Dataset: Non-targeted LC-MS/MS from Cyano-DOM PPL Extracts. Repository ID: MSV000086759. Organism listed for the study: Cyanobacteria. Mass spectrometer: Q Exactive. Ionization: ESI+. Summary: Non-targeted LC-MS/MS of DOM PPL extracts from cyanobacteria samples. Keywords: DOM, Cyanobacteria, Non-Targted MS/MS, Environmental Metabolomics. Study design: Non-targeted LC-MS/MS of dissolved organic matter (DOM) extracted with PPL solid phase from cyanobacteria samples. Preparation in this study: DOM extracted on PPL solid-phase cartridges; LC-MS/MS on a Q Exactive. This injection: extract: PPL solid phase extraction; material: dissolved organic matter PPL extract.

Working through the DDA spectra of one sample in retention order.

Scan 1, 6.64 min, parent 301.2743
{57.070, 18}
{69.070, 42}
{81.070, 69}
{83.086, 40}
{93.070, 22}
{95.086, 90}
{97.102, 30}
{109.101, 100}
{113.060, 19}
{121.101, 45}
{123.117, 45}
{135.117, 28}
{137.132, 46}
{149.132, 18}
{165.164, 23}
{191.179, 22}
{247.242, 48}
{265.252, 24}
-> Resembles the [M+H]+ spectrum of MG 18:1 (m/z 357.2999); the precursor differs by -C3H4O. Ion C18H37O3+, neutral C18H36O3. Treat the relationship as a lead only.
Assigned peaks: m/z 57.070 C4H9+ | m/z 69.070 C5H9+ | m/z 81.070 C6H9+ | m/z 83.086 C6H11+ | m/z 93.070 C7H9+ | m/z 95.086 C7H11+ | m/z 97.102 C7H13+ | m/z 109.101 C8H13+ | m/z 121.101 C9H13+ | m/z 123.117 C9H15+ | m/z 135.117 C10H15+ | m/z 137.132 C10H17+ | m/z 149.132 C11H17+ | m/z 165.164 C12H21+ | m/z 247.242 C18H31+ | m/z 265.252 C18H33O+

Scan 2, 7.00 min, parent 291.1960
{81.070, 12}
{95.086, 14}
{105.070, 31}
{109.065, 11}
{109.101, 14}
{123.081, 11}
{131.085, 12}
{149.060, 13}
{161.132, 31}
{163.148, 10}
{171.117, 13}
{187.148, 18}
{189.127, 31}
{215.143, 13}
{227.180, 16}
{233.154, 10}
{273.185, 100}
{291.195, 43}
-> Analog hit: Walleminone | C=C1CC(O)C(O)C(C)C(=O)CC2C1CC2(C)C | [M+H-H2O]+ | delta +56.0262 | +C3H4O. That gives C18H27O3+. The formula is firmer than the structure.
Assigned peaks: m/z 81.070 C6H9+ | m/z 95.086 C7H11+ | m/z 105.070 C8H9+ | m/z 109.065 C7H9O+ | m/z 109.101 C8H13+ | m/z 123.081 C8H11O+ | m/z 131.085 C10H11+ | m/z 161.132 C12H17+ | m/z 163.148 C12H19+ | m/z 171.117 C13H15+ | m/z 189.127 C13H17O+ | m/z 215.143 C15H19O+ | m/z 233.154 C15H21O2+ | m/z 273.185 C18H25O2+ | m/z 291.195 C18H27O3+ (precursor)

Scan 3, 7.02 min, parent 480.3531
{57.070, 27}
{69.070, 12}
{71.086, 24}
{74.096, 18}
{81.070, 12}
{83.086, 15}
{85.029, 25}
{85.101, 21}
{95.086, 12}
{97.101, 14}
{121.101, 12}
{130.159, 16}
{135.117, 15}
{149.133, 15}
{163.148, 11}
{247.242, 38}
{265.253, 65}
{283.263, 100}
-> Likely formula C24H46O8 ([M+NH4]+, ion C24H50NO8+). Class: Fatty Acyls. (p = 0.97).
Assigned peaks: m/z 57.070 C4H9+ | m/z 69.070 C5H9+ | m/z 71.086 C5H11+ | m/z 81.070 C6H9+ | m/z 83.086 C6H11+ | m/z 85.029 C4H5O2+ | m/z 85.101 C6H13+ | m/z 95.086 C7H11+ | m/z 97.101 C7H13+ | m/z 121.101 C9H13+ | m/z 135.117 C10H15+ | m/z 149.133 C11H17+ | m/z 163.148 C12H19+ | m/z 247.242 C18H31+ | m/z 283.263 C18H35O2+

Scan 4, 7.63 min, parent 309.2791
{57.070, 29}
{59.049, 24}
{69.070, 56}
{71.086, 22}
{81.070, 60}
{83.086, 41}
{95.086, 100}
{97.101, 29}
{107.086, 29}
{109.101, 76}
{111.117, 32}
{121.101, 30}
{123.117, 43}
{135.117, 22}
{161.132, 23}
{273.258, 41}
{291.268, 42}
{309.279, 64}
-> Ion formula C20H37O2+; adduct and structure open. Class: Fatty Acyls. (p = 1.00).
Assigned peaks: m/z 57.070 C4H9+ | m/z 59.049 C3H7O+ | m/z 69.070 C5H9+ | m/z 71.086 C5H11+ | m/z 81.070 C6H9+ | m/z 83.086 C6H11+ | m/z 95.086 C7H11+ | m/z 97.101 C7H13+ | m/z 107.086 C8H11+ | m/z 109.101 C8H13+ | m/z 111.117 C8H15+ | m/z 121.101 C9H13+ | m/z 123.117 C9H15+ | m/z 135.117 C10H15+ | m/z 161.132 C12H17+ | m/z 273.258 C20H33+ | m/z 291.268 C20H35O+ | m/z 309.279 C20H37O2+ (precursor)

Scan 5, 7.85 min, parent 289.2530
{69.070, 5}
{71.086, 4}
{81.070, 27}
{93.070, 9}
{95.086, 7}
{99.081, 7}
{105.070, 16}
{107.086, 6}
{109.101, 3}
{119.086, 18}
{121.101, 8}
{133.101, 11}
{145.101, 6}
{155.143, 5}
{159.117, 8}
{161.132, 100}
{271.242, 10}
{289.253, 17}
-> Ion formula C20H33O+; adduct and structure open. (p = 1.00).
Assigned peaks: m/z 69.070 C5H9+ | m/z 81.070 C6H9+ | m/z 93.070 C7H9+ | m/z 95.086 C7H11+ | m/z 99.081 C6H11O+ | m/z 105.070 C8H9+ | m/z 107.086 C8H11+ | m/z 119.086 C9H11+ | m/z 121.101 C9H13+ | m/z 133.101 C10H13+ | m/z 145.101 C11H13+ | m/z 155.143 C10H19O+ | m/z 159.117 C12H15+ | m/z 161.132 C12H17+ | m/z 271.242 C20H31+ | m/z 289.253 C20H33O+ (precursor)

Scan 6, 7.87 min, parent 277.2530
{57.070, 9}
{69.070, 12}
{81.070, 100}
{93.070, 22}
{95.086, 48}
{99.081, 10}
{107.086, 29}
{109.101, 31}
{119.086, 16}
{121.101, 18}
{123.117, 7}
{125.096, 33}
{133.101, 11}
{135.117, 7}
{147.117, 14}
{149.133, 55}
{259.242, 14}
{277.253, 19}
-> Ion formula C19H33O+; adduct and structure open. (p = 1.00).
Assigned peaks: m/z 57.070 C4H9+ | m/z 69.070 C5H9+ | m/z 81.070 C6H9+ | m/z 93.070 C7H9+ | m/z 95.086 C7H11+ | m/z 99.081 C6H11O+ | m/z 107.086 C8H11+ | m/z 109.101 C8H13+ | m/z 119.086 C9H11+ | m/z 121.101 C9H13+ | m/z 123.117 C9H15+ | m/z 125.096 C8H13O+ | m/z 133.101 C10H13+ | m/z 135.117 C10H15+ | m/z 147.117 C11H15+ | m/z 149.133 C11H17+ | m/z 259.242 C19H31+ | m/z 277.253 C19H33O+ (precursor)
